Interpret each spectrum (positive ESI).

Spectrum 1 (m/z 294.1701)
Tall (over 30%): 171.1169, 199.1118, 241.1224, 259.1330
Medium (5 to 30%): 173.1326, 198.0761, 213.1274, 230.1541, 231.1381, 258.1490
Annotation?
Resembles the [M+H]+ spectrum of Cycloheximide (CC1CC(C)C(=O)C(C(O)CC2CC(=O)N=C(O)C2)C1, m/z 282.1700); the precursor differs by +C. Formula C16H23NO4, [M+H]+. The link is tentative. Retention time: 3.9 min.
Peak assignments: 171.1169 = C13H15+; 173.1326 = C13H17+; 199.1118 = C14H15O+; 213.1274 = C15H17O+; 230.1541 = C15H20NO+; 231.1381 = C15H19O2+; 241.1224 = C16H17O2+; 258.1490 = C16H20NO2+; 259.1330 = C16H19O3+

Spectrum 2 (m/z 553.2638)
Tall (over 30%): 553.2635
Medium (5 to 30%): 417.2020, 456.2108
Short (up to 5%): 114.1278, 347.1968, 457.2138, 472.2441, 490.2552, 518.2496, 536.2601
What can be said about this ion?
Ion C27H38N4NaO7+, likely [M+Na]+ of C27H38N4O7; structure open. Retention time: 3.6 min.
Peak assignments: 114.1278 = C7H16N+; 490.2552 = C25H36N3O7+; 536.2601 = C27H37N4NaO6+•; 553.2635 = C27H38N4NaO7+ (precursor)

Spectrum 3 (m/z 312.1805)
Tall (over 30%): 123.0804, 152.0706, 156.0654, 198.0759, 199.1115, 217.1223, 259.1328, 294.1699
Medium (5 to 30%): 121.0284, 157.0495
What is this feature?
Ion formula C16H26NO5+; adduct and structure open. Retention time: 3.8 min.
Peak assignments: 121.0284 = C7H5O2+; 123.0804 = C8H11O+; 152.0706 = C8H10NO2+; 156.0654 = C7H10NO3+; 157.0495 = C7H9O4+; 198.0759 = C9H12NO4+; 199.1115 = C14H15O+; 217.1223 = C14H17O2+; 259.1328 = C16H19O3+; 294.1699 = C16H24NO4+

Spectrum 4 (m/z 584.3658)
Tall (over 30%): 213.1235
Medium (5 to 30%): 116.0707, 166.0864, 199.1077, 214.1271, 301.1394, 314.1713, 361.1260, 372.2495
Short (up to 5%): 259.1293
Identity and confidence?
Unknown. Retention time: 3.6 min.

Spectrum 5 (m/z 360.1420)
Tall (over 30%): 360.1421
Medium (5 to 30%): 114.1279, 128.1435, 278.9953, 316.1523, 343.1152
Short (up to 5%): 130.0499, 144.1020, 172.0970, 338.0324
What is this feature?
Ion formula C17H23NNaO6+; adduct and structure open. Another ion of the same compound would help confirm this. Retention time: 3.6 min.
Peak assignments: 114.1279 = C7H16N+; 128.1435 = C8H18N+; 130.0499 = C5H8NO3+; 144.1020 = C7H14NO2+; 172.0970 = C8H14NO3+; 316.1523 = C16H23NNaO4+; 343.1152 = C17H20NaO6+; 360.1421 = C17H23NNaO6+ (precursor)

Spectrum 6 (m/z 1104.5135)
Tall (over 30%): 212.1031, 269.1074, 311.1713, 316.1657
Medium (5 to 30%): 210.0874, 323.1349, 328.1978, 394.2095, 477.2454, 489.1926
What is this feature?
Unknown. Retention time: 3.8 min.

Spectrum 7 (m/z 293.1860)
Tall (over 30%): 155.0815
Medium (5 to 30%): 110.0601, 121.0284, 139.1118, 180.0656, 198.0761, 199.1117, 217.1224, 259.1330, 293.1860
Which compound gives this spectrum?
Ion formula C16H25N2O3+; adduct and structure open. Retention time: 3.8 min.
Peak assignments: 110.0601 = C6H8NO+; 121.0284 = C7H5O2+; 139.1118 = C9H15O+; 155.0815 = C7H11N2O2+; 180.0656 = C9H10NO3+; 199.1117 = C14H15O+; 217.1224 = C14H17O2+; 293.1860 = C16H25N2O3+ (precursor)

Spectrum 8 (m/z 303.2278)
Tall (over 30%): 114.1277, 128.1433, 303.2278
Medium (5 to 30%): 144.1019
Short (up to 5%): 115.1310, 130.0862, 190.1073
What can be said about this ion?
Ion formula C15H31N2O4+; adduct and structure open. Likely class: Peptidomimetics. Retention time: 3.8 min.
Peak assignments: 114.1277 = C7H16N+; 128.1433 = C8H18N+; 130.0862 = C6H12NO2+; 144.1019 = C7H14NO2+; 190.1073 = C8H16NO4+; 303.2278 = C15H31N2O4+ (precursor)

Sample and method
Species: Streptomyces sp.
Mass spectrometer: Q Exactive
Extract: methanol
Method: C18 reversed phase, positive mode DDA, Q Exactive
Medium: ISP-2 agar
Material: culture extract
Time: 14 days
Data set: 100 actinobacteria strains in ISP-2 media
